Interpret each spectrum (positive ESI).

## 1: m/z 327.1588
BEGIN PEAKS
95.0861=122 C7H11+
105.0705=119 C8H9+
107.0858=183 C8H11+
119.0856=120 C9H11+
121.1016=243 C9H13+
131.0855=121 C10H11+ (loss of C10H12O4)
143.0857=145 C11H11+ (loss of C9H12O4)
147.0806=142 C10H11O+ (loss of C10H12O3)
157.1017=161
159.1172=125 C12H15+ (loss of C8H8O4)
161.0967=119 C11H13O+ (loss of C9H10O3)
171.1170=137 C13H15+ (loss of C7H8O4)
173.0967=116
173.1328=117 C13H17+ (loss of C7H6O4)
185.0966=134 C13H13O+ (loss of C7H10O3)
189.0913=143 C12H13O2+ (loss of C8H10O2)
189.1276=137 C13H17O+ (loss of C7H6O3)
193.0860=144 C11H13O3+ (loss of C9H10O)
195.1173=134 C15H15+ (loss of C5H8O4)
197.1333=117 C15H17+ (loss of C5H6O4)
199.1122=143 C14H15O+ (loss of C6H8O3)
203.1067=139 C13H15O2+ (loss of C7H8O2)
207.1013=123 C12H15O3+ (loss of C8H8O)
217.0859=114 C13H13O3+ (loss of C7H10O)
217.1216=193
225.1283=138 C16H17O+ (loss of C4H6O3)
231.1385=207 C15H19O2+ (loss of C5H4O2)
239.1065=182 C16H15O2+ (loss of C4H8O2)
239.1435=136 C17H19O+ (loss of C3H4O3)
249.1494=184
253.1223=572 C17H17O2+ (loss of C3H6O2)
267.1407=315
281.1525=164
295.1310=199
309.1475=189
327.1589=1000 precursor
END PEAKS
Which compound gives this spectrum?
Composition C20H23O4+; not identified further. Retention 9.1 min.

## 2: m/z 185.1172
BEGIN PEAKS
79.0549=289 C6H7+ (loss of C4H10O3)
81.0706=182 C6H9+ (loss of C4H8O3)
83.0498=59 C5H7O+ (loss of C5H10O2)
83.0862=461 C6H11+ (loss of C4H6O3)
84.9602=142
91.0548=31
93.0704=121 C7H9+ (loss of C3H8O3)
95.0862=27
97.0654=50 C6H9O+ (loss of C4H8O2)
97.1016=1000 C7H13+ (loss of C3H4O3)
102.9706=44
107.0859=441 C8H11+ (loss of C2H6O3)
109.0655=25
109.1015=42 C8H13+ (loss of C2H4O3)
111.0447=22
111.0810=64 C7H11O+ (loss of C3H6O2)
114.0916=24
114.9564=39
115.9644=33
116.9723=42
117.0704=32
117.9800=50
125.0600=43 C7H9O2+ (loss of C3H8O)
125.0963=538 C8H13O+ (loss of C2H4O2)
129.0704=48
135.0803=76 C9H11O+ (loss of CH6O2)
139.0759=23
142.0778=43
143.0856=46
143.9970=22
149.0966=20
153.0909=30
157.1012=98
162.0079=43
167.1434=26
170.1086=60
END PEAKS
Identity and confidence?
Composition C10H17O3+; not identified further. Retention 9.3 min.

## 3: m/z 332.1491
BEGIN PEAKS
81.0705=66 C6H9+
93.0705=30
95.0861=67 C7H11+
105.0339=132 C7H5O+
107.0860=33
109.1015=46 C8H13+
121.1017=32
123.1171=73 C9H15+
133.1012=27
135.1169=29
145.1017=26
149.0598=1000 C9H9O2+ (loss of C9H13NO3)
159.1177=28
171.1167=31
173.1327=29
177.1640=46
185.1329=37
195.1745=111
197.1325=33
198.1360=33
226.1315=27
237.1271=37
237.1644=26
241.1231=27
255.1380=54 C17H19O2+ (loss of CH3NO3)
269.1552=32
269.1905=40
272.1721=28
283.1332=28
283.1923=32
284.2944=72
286.1882=39
297.1840=163
300.1642=30
314.1828=48
315.1947=123
END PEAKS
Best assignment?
Composition C18H22NO5+; not identified further. Retention 9.9 min.

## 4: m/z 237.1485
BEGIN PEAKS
81.0705=110 C6H9+ (loss of C8H12O3)
93.0704=107 C7H9+ (loss of C7H12O3)
95.0859=137 C7H11+ (loss of C7H10O3)
105.0701=121 C8H9+ (loss of C6H12O3)
107.0858=124 C8H11+ (loss of C6H10O3)
109.0651=77 C7H9O+ (loss of C7H12O2)
109.1012=100 C8H13+ (loss of C6H8O3)
119.0858=115 C9H11+ (loss of C5H10O3)
121.1014=157 C9H13+ (loss of C5H8O3)
127.0756=55
131.0857=79 C10H11+ (loss of C4H10O3)
133.1013=90 C10H13+ (loss of C4H8O3)
135.0805=90 C9H11O+ (loss of C5H10O2)
135.1169=77 C10H15+ (loss of C4H6O3)
145.1012=114 C11H13+ (loss of C3H8O3)
147.1170=60 C11H15+ (loss of C3H6O3)
149.0959=112 C10H13O+ (loss of C4H8O2)
149.1326=55 C11H17+ (loss of C3H4O3)
153.0912=127
159.1170=138 C12H15+ (loss of C2H6O3)
161.1325=181 C12H17+ (loss of C2H4O3)
163.0752=62 C10H11O2+ (loss of C4H10O)
163.1118=57 C11H15O+ (loss of C3H6O2)
173.1322=82 C13H17+ (loss of CH2O2 + H2O)
177.0908=88
177.1271=73 C12H17O+ (loss of C2H4O2)
177.1639=54
191.1429=75 C13H19O+ (loss of CH2O2)
201.1277=60 C14H17O+ (loss of 2 H2O)
201.1633=93
205.1223=57
208.1093=69
209.1538=58
219.1381=150 C14H19O2+ (loss of H2O)
219.1738=78
237.1489=1000 precursor
END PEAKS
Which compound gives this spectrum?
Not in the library, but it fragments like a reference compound (CC1=C(CCC(C)CC(=O)O)C2(C)CCCC(C)(C)C2C(=O)C1) offset by -84.0939 = -C6H12. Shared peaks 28, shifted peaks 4. Likely C14H20O3, observed as [M+H]+. Treat the relationship as a lead only. Retention 10.0 min.

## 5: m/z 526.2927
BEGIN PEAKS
79.0548=207 C6H7+
81.0706=250 C6H9+
91.0548=297 C7H7+
93.0704=286 C7H9+
95.0496=144 C6H7O+
95.0862=235 C7H11+
98.9845=128 H4O4P+
102.0555=328 C4H8NO2+
105.0702=214 C8H9+
107.0860=213 C8H11+
109.0653=120 C7H9O+
109.1017=112 C8H13+
117.0702=142 C9H9+
119.0859=297 C9H11+
121.0650=93 C8H9O+
121.1015=174 C9H13+
129.0704=90 C10H9+
131.0856=209 C10H11+
133.1015=193 C10H13+
135.0807=107 C9H11O+
135.1173=106 C10H15+
143.0856=112 C11H11+
145.1011=212 C11H13+
147.1170=118 C11H15+
157.1008=133
159.0809=82 C11H11O+
159.1170=151 C12H15+
169.1017=84 C13H13+
171.1164=134 C13H15+
173.0958=89
173.1325=90 C13H17+
184.0733=155 C5H15NO4P+
185.1330=94 C14H17+
199.1126=100 C14H15O+
354.2787=157
385.2736=1000 C25H37O3+ (loss of C2H8NO4P)
END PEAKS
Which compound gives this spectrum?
Composition C27H45NO7P+; not identified further. Likely class: Glycerophospholipids. Retention 10.0 min.

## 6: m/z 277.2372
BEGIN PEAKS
85.1018=216 C6H13+ (loss of C9H20O4)
89.0602=1000
107.0706=37
133.0860=193
147.0440=33
151.0965=268 C6H15O4+ (loss of C9H18)
165.0547=34
END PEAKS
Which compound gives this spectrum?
Composition C15H33O4+; not identified further. Likely class: Organooxygen compounds. Retention 10.0 min.

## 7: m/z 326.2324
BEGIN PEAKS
81.0706=191 C6H9+
87.0448=104 C4H7O2+
95.0859=127 C7H11+
107.0860=135 C8H11+
109.1017=110 C8H13+
115.0393=1000 C5H7O3+
127.0754=116 C7H11O2+ (loss of C11H21NO2)
139.0392=160 C7H7O3+ (loss of C11H25NO)
153.0912=154 C9H13O2+ (loss of C9H19NO2)
156.1748=332 C10H22N+ (loss of C8H10O4)
161.0961=106 C11H13O+ (loss of C7H19NO3)
165.0915=181 C10H13O2+ (loss of C8H19NO2)
175.1124=191 C12H15O+ (loss of C6H17NO3)
179.1070=108 C11H15O2+ (loss of C7H17NO2)
193.1224=128 C12H17O2+ (loss of C6H15NO2)
195.1017=504 C11H15O3+ (loss of C7H17NO)
203.1066=118
207.1021=136
209.1175=309 C12H17O3+ (loss of C6H15NO)
209.1536=817 C13H21O2+ (loss of C5H11NO2)
210.1205=757
218.1540=463
221.1171=430
237.1113=207
238.1155=727
249.1858=99 C16H25O2+ (loss of C2H7NO2)
253.1067=464
253.1435=171 C14H21O4+ (loss of C4H11N)
259.1697=134 C17H23O2+ (loss of CH9NO2)
270.1417=133
277.1807=122 C17H25O3+ (loss of CH7NO)
278.1756=357 C16H24NO3+ (loss of C2H8O)
281.1751=147 C16H25O4+ (loss of C2H7N)
308.2598=100
309.1691=239
309.2063=462 C18H29O4+ (loss of NH3)
END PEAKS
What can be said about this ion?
Composition C18H32NO4+; not identified further. Retention 10.2 min.

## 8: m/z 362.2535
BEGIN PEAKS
81.0705=103 C6H9+
83.0499=222 C5H7O+
93.0703=151 C7H9+
95.0860=173 C7H11+
97.0650=167 C6H9O+
101.0601=233 C5H9O2+
105.0339=471 C7H5O+
106.0373=323
107.0858=119 C8H11+
109.1015=128 C8H13+
111.0444=1000 C6H7O2+
115.0756=416 C6H11O2+
129.0549=524 C6H9O3+
133.1014=121 C10H13+
135.1169=260 C10H15+
143.0704=494 C7H11O3+
147.0653=132 C6H11O4+
153.1275=390 C10H17O+
161.0810=458 C7H13O4+
163.0753=497 C10H11O2+ (loss of C8H25NO4)
164.0788=568
165.0810=331
183.1169=100 C14H15+ (loss of C4H21NO6)
185.1329=107 C14H17+ (loss of C4H19NO6)
185.1537=302 C11H21O2+ (loss of C7H15NO4)
225.1275=124
253.1588=99
267.1744=247
271.1338=101
271.1684=143
285.1487=157
285.1852=199
313.1804=200
327.1964=225
331.2157=160
345.2053=334
END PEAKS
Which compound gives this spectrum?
Likely formula C18H32O6 ([M+NH4]+, ion C18H36NO6+). Likely class: Fatty Acyls. Retention 10.4 min.

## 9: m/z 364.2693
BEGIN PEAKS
81.0704=93 C6H9+
93.0702=73 C7H9+
95.0859=143 C7H11+
98.0968=60
105.0702=75 C8H9+
107.0859=82 C8H11+
109.1018=57 C8H13+
111.0808=167 C7H11O+
119.0859=114 C9H11+
121.1014=76 C9H13+
131.0862=61 C10H11+
133.1013=87 C10H13+
135.1171=55 C10H15+
143.1068=1000 C8H15O2+
145.1013=62 C11H13+
157.1015=54
159.1171=74 C12H15+
165.1280=70 C11H17O+ (loss of C7H21NO5)
173.1327=76 C13H17+ (loss of C5H21NO6)
185.1330=61 C14H17+ (loss of C4H21NO6)
227.1429=61
227.1801=56
241.1224=57
255.1378=55
269.1896=61
273.1510=62
273.1851=98
287.1646=109
287.2003=88
297.1852=104
301.2158=90
315.1658=88
315.1964=107
329.2106=104
332.2238=150
347.2211=88
END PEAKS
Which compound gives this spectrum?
Likely formula C18H34O6 ([M+NH4]+, ion C18H38NO6+). Retention 10.5 min.

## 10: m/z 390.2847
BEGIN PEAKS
81.0705=103 C6H9+
83.0498=229 C5H7O+
83.0861=55 C6H11+
85.0654=40
93.0704=53 C7H9+
95.0862=85 C7H11+
97.0651=158 C6H9O+
97.1015=82 C7H13+
101.0600=238 C5H9O2+
107.0861=62 C8H11+
109.1014=50 C8H13+
111.0444=1000 C6H7O2+
111.0809=47 C7H11O+
111.1173=50 C8H15+
115.0756=581 C6H11O2+
121.1013=116 C9H13+
129.0548=711 C6H9O3+
129.0913=40 C7H13O2+
135.1172=42 C10H15+
139.1117=295 C9H15O+
143.0704=730 C7H11O3+
147.0651=155 C6H11O4+
161.0809=794 C7H13O4+
163.1481=240 C12H19+
171.1379=228 C10H19O2+
181.1587=216 C12H21O+
193.1225=41 C12H17O2+ (loss of C8H23NO4)
203.1287=47 C10H19O4+ (loss of C10H21NO2)
213.1847=224 C13H25O2+ (loss of C7H15NO4)
231.1961=48 C13H27O3+ (loss of C7H13NO3)
285.1484=42
309.2082=87
313.2165=40
327.2160=66
341.2090=40
359.2452=85
END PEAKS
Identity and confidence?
Likely formula C20H36O6 ([M+NH4]+, ion C20H40NO6+). Likely class: Fatty Acyls. Retention 10.8 min.

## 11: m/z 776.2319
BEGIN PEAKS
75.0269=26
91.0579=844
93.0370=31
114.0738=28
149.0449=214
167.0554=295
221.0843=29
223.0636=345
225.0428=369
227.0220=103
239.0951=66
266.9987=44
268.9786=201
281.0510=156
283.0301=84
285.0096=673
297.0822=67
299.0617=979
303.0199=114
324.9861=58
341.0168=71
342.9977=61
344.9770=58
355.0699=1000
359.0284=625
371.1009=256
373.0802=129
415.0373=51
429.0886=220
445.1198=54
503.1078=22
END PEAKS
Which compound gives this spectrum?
No confident match or formula. Retention 12.4 min.

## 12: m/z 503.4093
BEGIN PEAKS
85.1017=698 C6H13+
86.8738=26
99.1173=62 C7H15+
142.9387=33
149.0234=1000 C8H5O3+
167.0333=38
215.1214=29
283.7758=29
321.8795=29
322.8711=27
367.1882=107
368.2360=28
385.8629=29
394.8026=36
END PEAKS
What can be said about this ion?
Composition C32H55O4+; not identified further. Retention 12.5 min.

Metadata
Source given for the study: environmental samples
Mass spectrometer: Q Exactive
Preparation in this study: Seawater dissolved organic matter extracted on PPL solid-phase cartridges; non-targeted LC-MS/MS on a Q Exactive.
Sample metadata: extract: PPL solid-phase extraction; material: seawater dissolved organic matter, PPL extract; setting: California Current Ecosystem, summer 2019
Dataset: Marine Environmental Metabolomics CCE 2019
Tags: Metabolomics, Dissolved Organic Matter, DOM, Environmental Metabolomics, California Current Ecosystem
